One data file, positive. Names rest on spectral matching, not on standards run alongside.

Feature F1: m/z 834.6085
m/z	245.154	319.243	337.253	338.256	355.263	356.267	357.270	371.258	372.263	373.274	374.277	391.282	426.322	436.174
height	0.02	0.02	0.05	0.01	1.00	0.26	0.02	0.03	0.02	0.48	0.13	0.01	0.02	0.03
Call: Ion formula C48H84NO10+; adduct and structure open. Eluted at 9.1 min.
Assigned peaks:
337.253 = C24H33O+
355.263 = C24H35O2+
373.274 = C24H37O3+

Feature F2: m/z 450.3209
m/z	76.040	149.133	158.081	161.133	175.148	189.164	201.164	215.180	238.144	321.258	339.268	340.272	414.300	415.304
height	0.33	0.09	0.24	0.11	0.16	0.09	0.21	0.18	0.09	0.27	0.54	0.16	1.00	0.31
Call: Formula C26H43NO5, ion [M+H]+. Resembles Glycoursodeoxycholic acid (CC(CCC(=O)NCC(=O)O)C1CCC2C3C(O)CC4CC(O)CCC4(C)C3CCC12C) but not peak for peak; possibly an isomer. Ambiguous: glycodeoxycholic acid (CC(CCC(=O)NCC(=O)O)C1CCC2C3CCC4CC(O)CCC4(C)C3CC(O)C12C) fits too. Eluted at 9.1 min.
Assigned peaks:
76.040 = C2H6NO2+
149.133 = C11H17+
158.081 = C7H12NO3+
161.133 = C12H17+
175.148 = C13H19+
189.164 = C14H21+
201.164 = C15H21+
215.180 = C16H23+
238.144 = C13H20NO3+
321.258 = C24H33+
339.268 = C24H35O+
414.300 = C26H40NO3+ loss of 2 H2O

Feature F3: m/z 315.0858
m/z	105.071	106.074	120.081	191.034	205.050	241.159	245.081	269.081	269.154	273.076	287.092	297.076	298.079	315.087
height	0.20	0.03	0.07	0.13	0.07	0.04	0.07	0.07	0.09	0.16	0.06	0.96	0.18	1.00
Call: Ion formula C17H15O6+; adduct and structure open. Eluted at 9.1 min.
Assigned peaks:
105.071 = C8H9+
191.034 = C10H7O4+
205.050 = C11H9O4+
245.081 = C14H13O4+ loss of C3H2O2
269.081 = C16H13O4+ loss of CH2O2
273.076 = C15H13O5+ loss of C2H2O
287.092 = C16H15O5+ loss of CO
297.076 = C17H13O5+ loss of H2O
315.087 = C17H15O6+ (precursor)

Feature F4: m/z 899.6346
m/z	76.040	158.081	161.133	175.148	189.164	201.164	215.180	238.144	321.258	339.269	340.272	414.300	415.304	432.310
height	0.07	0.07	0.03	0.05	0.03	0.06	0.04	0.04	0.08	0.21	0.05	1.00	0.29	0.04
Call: Ion formula C52H87N2O10+; adduct and structure open. Likely class: Steroids and steroid derivatives. Eluted at 9.1 min.
Assigned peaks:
76.040 = C2H6NO2+
158.081 = C7H12NO3+
175.148 = C13H19+
201.164 = C15H21+
215.180 = C16H23+
238.144 = C13H20NO3+
321.258 = C24H33+
339.269 = C24H35O+
414.300 = C26H40NO3+
Chance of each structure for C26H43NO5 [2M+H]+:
Glycoursodeoxycholic acid, CC(CCC(=O)NCC(=O)O)C1CCC2C3C(O)CC4CC(O)CCC4(C)C3CCC12C 0.30
glycodeoxycholic acid, CC(CCC(=O)NCC(=O)O)C1CCC2C3CCC4CC(O)CCC4(C)C3CC(O)C12C 0.06
Glycohyodeoxycholic acid, CC(CCC(=O)NCC(=O)O)C1CCC2C3CC(O)C4CC(O)CCC4(C)C3CCC12C 0.05
something else 0.59

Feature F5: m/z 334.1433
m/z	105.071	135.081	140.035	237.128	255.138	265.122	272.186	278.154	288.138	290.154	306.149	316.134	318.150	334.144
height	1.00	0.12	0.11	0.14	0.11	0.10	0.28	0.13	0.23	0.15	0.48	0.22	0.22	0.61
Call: Ion formula C21H20NO3+; adduct and structure open. Eluted at 9.1 min.
Assigned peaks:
105.071 = C8H9+
140.035 = C6H6NO3+
237.128 = C17H17O+ loss of C4H3NO2
265.122 = C18H17O2+ loss of C3H3NO
278.154 = C19H20NO+ loss of C2O2
288.138 = C20H18NO+ loss of CH2O2
290.154 = C20H20NO+ loss of CO2
306.149 = C20H20NO2+ loss of CO
316.134 = C21H18NO2+ loss of H2O
334.144 = C21H20NO3+ (precursor)

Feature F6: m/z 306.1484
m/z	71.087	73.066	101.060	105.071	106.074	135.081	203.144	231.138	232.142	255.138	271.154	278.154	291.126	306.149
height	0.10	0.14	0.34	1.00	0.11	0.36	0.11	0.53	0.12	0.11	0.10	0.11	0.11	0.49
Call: Tentative composition C20H20NO2+. Possibly formed in the source. Eluted at 9.1 min.
Assigned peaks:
71.087 = C5H11+
73.066 = C4H9O+
101.060 = C5H9O2+
105.071 = C8H9+
278.154 = C19H20NO+ loss of CO
291.126 = C19H17NO2+•
306.149 = C20H20NO2+ (precursor)

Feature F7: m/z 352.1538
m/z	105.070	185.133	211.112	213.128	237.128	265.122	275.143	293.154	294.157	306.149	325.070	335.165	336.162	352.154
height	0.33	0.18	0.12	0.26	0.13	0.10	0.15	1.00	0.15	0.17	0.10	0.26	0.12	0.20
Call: Ion formula C21H22NO4+; adduct and structure open. Eluted at 9.1 min.
Assigned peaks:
105.070 = C8H9+
185.133 = C14H17+
211.112 = C15H15O+
213.128 = C15H17O+
237.128 = C17H17O+
265.122 = C18H17O2+ loss of C3H5NO2
275.143 = C20H19O+ loss of CH3NO3
293.154 = C20H21O2+ loss of CHNO2
306.149 = C20H20NO2+ loss of CH2O2
352.154 = C21H22NO4+ (precursor)

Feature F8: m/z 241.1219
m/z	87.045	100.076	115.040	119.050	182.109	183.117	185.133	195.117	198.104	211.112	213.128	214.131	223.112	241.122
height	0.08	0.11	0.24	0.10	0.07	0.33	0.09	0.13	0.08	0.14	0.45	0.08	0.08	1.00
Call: Ion formula C16H17O2+; adduct and structure open. Eluted at 9.1 min.
Assigned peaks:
87.045 = C4H7O2+
119.050 = C8H7O+
182.109 = C14H14+•
183.117 = C14H15+ loss of C2H2O2
185.133 = C14H17+ loss of C2O2
195.117 = C15H15+ loss of CH2O2
198.104 = C14H14O+•
211.112 = C15H15O+ loss of CH2O
213.128 = C15H17O+ loss of CO
223.112 = C16H15O+ loss of H2O
241.122 = C16H17O2+ (precursor)

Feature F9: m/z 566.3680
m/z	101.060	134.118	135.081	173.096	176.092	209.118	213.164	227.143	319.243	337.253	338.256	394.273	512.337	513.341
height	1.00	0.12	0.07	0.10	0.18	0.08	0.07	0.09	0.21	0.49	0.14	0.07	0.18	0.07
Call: Likely formula C31H51NO8 ([M+H]+, ion C31H52NO8+). Eluted at 9.2 min.
Assigned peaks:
101.060 = C5H9O2+
134.118 = C6H16NO2+
173.096 = C12H13O+
176.092 = C7H14NO4+
209.118 = C12H17O3+
213.164 = C16H21+
227.143 = C16H19O+
512.337 = C31H46NO5+ loss of 3 H2O

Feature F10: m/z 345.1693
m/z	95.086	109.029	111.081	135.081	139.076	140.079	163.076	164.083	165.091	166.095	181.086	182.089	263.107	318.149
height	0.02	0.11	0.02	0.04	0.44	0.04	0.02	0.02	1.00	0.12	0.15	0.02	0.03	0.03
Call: Ion formula C20H25O5+; adduct and structure open. Eluted at 9.2 min.
Assigned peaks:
109.029 = C6H5O2+
139.076 = C8H11O2+
165.091 = C10H13O2+
181.086 = C10H13O3+

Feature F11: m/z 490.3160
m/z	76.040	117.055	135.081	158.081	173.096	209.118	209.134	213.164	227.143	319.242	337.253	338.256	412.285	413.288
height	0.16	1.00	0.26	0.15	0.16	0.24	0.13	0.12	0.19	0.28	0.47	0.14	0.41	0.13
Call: Ion formula C28H44NO6+; adduct and structure open. Likely class: Steroids and steroid derivatives. Eluted at 9.2 min.
Assigned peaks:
76.040 = C2H6NO2+
117.055 = C5H9O3+
158.081 = C7H12NO3+
173.096 = C12H13O+
209.118 = C12H17O3+
209.134 = C16H17+
213.164 = C16H21+
227.143 = C16H19O+
337.253 = C24H33O+
412.285 = C26H38NO3+ loss of C2H6O3

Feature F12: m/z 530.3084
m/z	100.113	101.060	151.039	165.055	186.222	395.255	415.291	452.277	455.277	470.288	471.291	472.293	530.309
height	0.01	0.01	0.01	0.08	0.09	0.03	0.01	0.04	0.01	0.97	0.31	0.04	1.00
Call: Likely formula C28H45NO7 ([M+Na]+, ion C28H45NNaO7+). Eluted at 9.2 min.
Assigned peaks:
165.055 = C9H9O3+
186.222 = C12H28N+
452.277 = C26H39NNaO4+ loss of C2H6O3
470.288 = C26H41NNaO5+ loss of C2H4O2
530.309 = C28H45NNaO7+ (precursor)

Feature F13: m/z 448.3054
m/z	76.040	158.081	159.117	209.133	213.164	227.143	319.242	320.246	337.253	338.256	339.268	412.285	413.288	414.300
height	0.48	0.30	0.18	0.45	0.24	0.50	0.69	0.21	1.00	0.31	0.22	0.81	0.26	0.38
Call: Ion formula C26H42NO5+; adduct and structure open. Likely class: Steroids and steroid derivatives. Eluted at 9.2 min.
Assigned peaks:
76.040 = C2H6NO2+
158.081 = C7H12NO3+
159.117 = C12H15+
209.133 = C16H17+
213.164 = C16H21+
227.143 = C16H19O+
319.242 = C24H31+
337.253 = C24H33O+
339.268 = C24H35O+
412.285 = C26H38NO3+ loss of 2 H2O

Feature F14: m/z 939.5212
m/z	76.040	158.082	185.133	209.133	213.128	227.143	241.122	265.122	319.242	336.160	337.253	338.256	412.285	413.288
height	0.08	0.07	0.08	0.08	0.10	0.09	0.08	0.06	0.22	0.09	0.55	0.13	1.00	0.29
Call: Unknown. Eluted at 9.2 min.

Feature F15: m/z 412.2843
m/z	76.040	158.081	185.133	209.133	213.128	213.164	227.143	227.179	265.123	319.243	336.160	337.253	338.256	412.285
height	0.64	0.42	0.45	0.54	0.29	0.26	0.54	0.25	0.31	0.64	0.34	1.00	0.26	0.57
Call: Ion formula C26H38NO3+; adduct and structure open. Possibly formed in the source. Eluted at 9.2 min.
Assigned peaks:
76.040 = C2H6NO2+
158.081 = C7H12NO3+
185.133 = C14H17+
209.133 = C16H17+
213.128 = C15H17O+
213.164 = C16H21+
227.143 = C16H19O+
319.243 = C24H31+ loss of C2H7NO3
337.253 = C24H33O+ loss of C2H5NO2
412.285 = C26H38NO3+ (precursor)

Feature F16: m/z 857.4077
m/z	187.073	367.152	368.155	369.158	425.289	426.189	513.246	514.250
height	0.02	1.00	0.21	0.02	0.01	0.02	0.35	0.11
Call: Not annotated. Eluted at 9.2 min.

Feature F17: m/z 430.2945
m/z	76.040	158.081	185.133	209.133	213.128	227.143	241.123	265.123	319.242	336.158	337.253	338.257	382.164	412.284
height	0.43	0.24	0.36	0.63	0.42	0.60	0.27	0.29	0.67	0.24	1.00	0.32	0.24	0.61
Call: Ion formula C26H40NO4+; adduct and structure open. Eluted at 9.2 min.
Assigned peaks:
76.040 = C2H6NO2+
158.081 = C7H12NO3+
185.133 = C14H17+
209.133 = C16H17+
213.128 = C15H17O+
227.143 = C16H19O+
241.123 = C16H17O2+
319.242 = C24H31+
337.253 = C24H33O+ loss of C2H7NO3
412.284 = C26H38NO3+ loss of H2O

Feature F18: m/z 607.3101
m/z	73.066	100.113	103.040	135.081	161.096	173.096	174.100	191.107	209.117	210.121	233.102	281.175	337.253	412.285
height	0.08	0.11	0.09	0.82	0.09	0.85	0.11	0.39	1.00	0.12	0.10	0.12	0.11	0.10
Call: Ion formula C32H47O11+; adduct and structure open. This ion alone may not settle the call. Eluted at 9.2 min.
Assigned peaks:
73.066 = C4H9O+
103.040 = C4H7O3+
161.096 = C11H13O+
173.096 = C12H13O+
191.107 = C12H15O2+
209.117 = C12H17O3+
233.102 = C10H17O6+
281.175 = C16H25O4+
337.253 = C24H33O+

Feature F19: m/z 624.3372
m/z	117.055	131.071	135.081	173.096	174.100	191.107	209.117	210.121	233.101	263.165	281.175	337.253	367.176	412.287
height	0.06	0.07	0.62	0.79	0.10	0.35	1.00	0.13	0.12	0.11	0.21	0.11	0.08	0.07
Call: Likely formula C32H46O11 ([M+NH4]+, ion C32H50NO11+). Eluted at 9.3 min.
Assigned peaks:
117.055 = C5H9O3+
131.071 = C6H11O3+
173.096 = C12H13O+
191.107 = C12H15O2+
209.117 = C12H17O3+
233.101 = C10H17O6+
263.165 = C16H23O3+
281.175 = C16H25O4+
337.253 = C24H33O+
367.176 = C19H27O7+
412.287 = C26H38NO3+

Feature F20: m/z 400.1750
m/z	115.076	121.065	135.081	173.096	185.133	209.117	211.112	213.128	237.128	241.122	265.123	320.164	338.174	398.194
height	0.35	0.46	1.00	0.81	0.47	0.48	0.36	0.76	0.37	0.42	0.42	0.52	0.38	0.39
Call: Tentative composition C22H26NO6+. Eluted at 9.3 min.
Assigned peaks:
115.076 = C6H11O2+
173.096 = C12H13O+
185.133 = C14H17+
209.117 = C12H17O3+
211.112 = C15H15O+
213.128 = C15H17O+
237.128 = C17H17O+
241.122 = C16H17O2+
265.123 = C18H17O2+
320.164 = C21H22NO2+ loss of CH4O4
338.174 = C21H24NO3+ loss of CH2O3

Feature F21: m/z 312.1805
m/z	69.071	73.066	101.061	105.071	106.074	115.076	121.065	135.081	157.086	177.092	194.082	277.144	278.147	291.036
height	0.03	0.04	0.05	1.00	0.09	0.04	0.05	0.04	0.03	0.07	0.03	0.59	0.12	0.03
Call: Likely formula C16H22O5 ([M+NH4]+, ion C16H26NO5+). Eluted at 9.3 min.
Assigned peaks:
101.061 = C5H9O2+
105.071 = C8H9+
177.092 = C11H13O2+
277.144 = C16H21O4+ loss of H2O + NH3

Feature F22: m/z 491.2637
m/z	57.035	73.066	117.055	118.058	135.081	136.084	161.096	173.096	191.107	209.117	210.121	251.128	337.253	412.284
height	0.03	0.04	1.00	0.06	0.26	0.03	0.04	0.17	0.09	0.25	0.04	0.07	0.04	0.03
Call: Likely formula C27H38O8 ([M+H]+, ion C27H39O8+). Eluted at 9.4 min.
Assigned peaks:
73.066 = C4H9O+
117.055 = C5H9O3+
161.096 = C11H13O+
173.096 = C12H13O+
191.107 = C12H15O2+
209.117 = C12H17O3+
251.128 = C14H19O4+
337.253 = C24H33O+

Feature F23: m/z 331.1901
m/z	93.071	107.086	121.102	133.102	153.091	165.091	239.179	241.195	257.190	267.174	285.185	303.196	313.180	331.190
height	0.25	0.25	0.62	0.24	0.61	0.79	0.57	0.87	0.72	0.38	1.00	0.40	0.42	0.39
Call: Ion formula C20H27O4+; adduct and structure open. Eluted at 9.4 min.
Assigned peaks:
93.071 = C7H9+
107.086 = C8H11+
121.102 = C9H13+
133.102 = C10H13+
153.091 = C9H13O2+
165.091 = C10H13O2+
239.179 = C18H23+ loss of C2H4O4
241.195 = C18H25+ loss of C2H2O4
257.190 = C18H25O+ loss of C2H2O3
267.174 = C19H23O+ loss of CH2O2 + H2O
285.185 = C19H25O2+ loss of CH2O2
303.196 = C19H27O3+ loss of CO
313.180 = C20H25O3+ loss of H2O
331.190 = C20H27O4+ (precursor)

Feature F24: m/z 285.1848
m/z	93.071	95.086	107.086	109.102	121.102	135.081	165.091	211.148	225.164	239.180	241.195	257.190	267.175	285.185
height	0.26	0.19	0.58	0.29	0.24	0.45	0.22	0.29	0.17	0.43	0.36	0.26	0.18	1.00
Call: Ion formula C19H25O2+; adduct and structure open. Eluted at 9.4 min.
Assigned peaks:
93.071 = C7H9+
95.086 = C7H11+
107.086 = C8H11+
109.102 = C8H13+
121.102 = C9H13+
165.091 = C10H13O2+
211.148 = C16H19+ loss of C3H6O2
225.164 = C17H21+ loss of C2H4O2
239.180 = C18H23+ loss of CH2O2
241.195 = C18H25+ loss of CO2
257.190 = C18H25O+ loss of CO
267.175 = C19H23O+ loss of H2O
285.185 = C19H25O2+ (precursor)

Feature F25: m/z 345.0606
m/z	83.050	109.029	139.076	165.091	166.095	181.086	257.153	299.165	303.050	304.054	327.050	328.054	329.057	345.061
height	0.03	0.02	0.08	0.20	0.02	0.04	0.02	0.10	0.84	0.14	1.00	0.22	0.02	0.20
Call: Ion formula C17H13O8+; adduct and structure open. Eluted at 9.4 min.
Assigned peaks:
303.050 = C15H11O7+ loss of C2H2O
327.050 = C17H11O7+ loss of H2O
345.061 = C17H13O8+ (precursor)

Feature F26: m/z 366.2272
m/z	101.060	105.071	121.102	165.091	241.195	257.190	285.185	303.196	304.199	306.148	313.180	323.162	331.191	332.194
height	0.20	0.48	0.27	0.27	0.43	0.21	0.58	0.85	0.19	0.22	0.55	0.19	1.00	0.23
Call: Likely formula C20H28O5 ([M+NH4]+, ion C20H32NO5+). Eluted at 9.4 min.
Assigned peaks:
101.060 = C5H9O2+
105.071 = C8H9+
121.102 = C9H13+
165.091 = C10H13O2+
241.195 = C18H25+
257.190 = C18H25O+
285.185 = C19H25O2+ loss of CH7NO3
303.196 = C19H27O3+ loss of CH5NO2
306.148 = C17H22O5+•
313.180 = C20H25O3+ loss of 2 H2O + NH3
331.191 = C20H27O4+ loss of H2O + NH3

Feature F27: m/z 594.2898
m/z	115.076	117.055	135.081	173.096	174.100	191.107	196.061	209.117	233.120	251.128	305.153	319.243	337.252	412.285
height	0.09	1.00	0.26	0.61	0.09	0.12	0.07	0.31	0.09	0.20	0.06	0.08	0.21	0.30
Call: Ion formula C30H44NO11+; adduct and structure open. Eluted at 9.4 min.
Assigned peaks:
115.076 = C6H11O2+
117.055 = C5H9O3+
173.096 = C12H13O+
191.107 = C12H15O2+
196.061 = C9H10NO4+
209.117 = C12H17O3+
251.128 = C14H19O4+
305.153 = C21H21O2+
319.243 = C24H31+
337.252 = C24H33O+
412.285 = C26H38NO3+

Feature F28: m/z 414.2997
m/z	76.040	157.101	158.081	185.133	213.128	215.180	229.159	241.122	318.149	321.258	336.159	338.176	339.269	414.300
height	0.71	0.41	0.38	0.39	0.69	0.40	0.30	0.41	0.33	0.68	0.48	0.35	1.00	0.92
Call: Ion formula C26H40NO3+; adduct and structure open. Likely class: Steroids and steroid derivatives. Possibly formed in the source. Eluted at 9.4 min.
Assigned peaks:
76.040 = C2H6NO2+
157.101 = C12H13+
158.081 = C7H12NO3+
185.133 = C14H17+
213.128 = C15H17O+
215.180 = C16H23+
229.159 = C16H21O+
241.122 = C16H17O2+
321.258 = C24H33+ loss of C2H7NO3
339.269 = C24H35O+ loss of C2H5NO2
414.300 = C26H40NO3+ (precursor)

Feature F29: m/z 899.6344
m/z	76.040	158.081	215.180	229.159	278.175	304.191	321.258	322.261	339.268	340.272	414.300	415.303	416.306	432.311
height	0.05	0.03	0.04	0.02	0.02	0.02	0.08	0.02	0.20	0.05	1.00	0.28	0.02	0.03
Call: Ion formula C52H87N2O10+; adduct and structure open. Likely class: Steroids and steroid derivatives. Eluted at 9.5 min.
Assigned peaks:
76.040 = C2H6NO2+
321.258 = C24H33+
339.268 = C24H35O+
414.300 = C26H40NO3+
Chance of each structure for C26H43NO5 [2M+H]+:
glycodeoxycholic acid, CC(CCC(=O)NCC(=O)O)C1CCC2C3CCC4CC(O)CCC4(C)C3CC(O)C12C 0.30
Glycoursodeoxycholic acid, CC(CCC(=O)NCC(=O)O)C1CCC2C3C(O)CC4CC(O)CCC4(C)C3CCC12C 0.29
Glycohyodeoxycholic acid, CC(CCC(=O)NCC(=O)O)C1CCC2C3CC(O)C4CC(O)CCC4(C)C3CCC12C 0.04
something else 0.37

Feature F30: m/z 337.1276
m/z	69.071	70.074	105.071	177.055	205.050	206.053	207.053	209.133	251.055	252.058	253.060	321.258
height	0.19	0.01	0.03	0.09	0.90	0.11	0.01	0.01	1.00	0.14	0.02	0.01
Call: Likely formula C17H20O7 ([M+H]+, ion C17H21O7+). Eluted at 9.5 min.
Assigned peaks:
69.071 = C5H9+
177.055 = C10H9O3+
205.050 = C11H9O4+
251.055 = C12H11O6+ loss of C5H10O

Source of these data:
Sample origin: Fusarium fujikuroi
Instrument: Q Exactive
This injection: medium: low-nitrogen ICI medium (6 mM NH4NO3); material: culture extract; treatment: conditioned medium of R. solanacearum GMI1000 (ralsolamycin producer)
Data set: Fusarium
Repository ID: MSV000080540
